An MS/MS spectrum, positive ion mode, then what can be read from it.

MsmsSpectrum(spectrumId="S1", chargeState="1+", precursorMz=245.1863, m_z=np.array([81.0337, 97.0286, 99.0442, 100.1122, 111.0443, 114.0918, 126.0550, 138.0551, 168.0655, 209.1653, 227.1052, 227.1754, 228.1591, 245.1867]), rel=np.array([67, 90, 128, 776, 72, 106, 147, 217, 81, 164, 67, 99, 106, 1000]), assignment=["C5H5O+", "C5H5O2+", "C5H7O2+", "C6H14N+", "C6H7O2+", "C6H12NO+", "C6H8NO2+", "", "", "C12H21N2O+ (2 H2O lost)", "", "C12H23N2O2+ (H2O lost)", "C12H22NO3+ (NH3 lost)", "C12H25N2O3+ (precursor)"])
Annotation: C12H25N2O3+; most likely C12H24N2O3 as [M+H]+. No structure assigned. (p = 0.95). Eluted at 53 s.

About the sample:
Source given for the study: environmental samples
Instrument: Q Exactive
Study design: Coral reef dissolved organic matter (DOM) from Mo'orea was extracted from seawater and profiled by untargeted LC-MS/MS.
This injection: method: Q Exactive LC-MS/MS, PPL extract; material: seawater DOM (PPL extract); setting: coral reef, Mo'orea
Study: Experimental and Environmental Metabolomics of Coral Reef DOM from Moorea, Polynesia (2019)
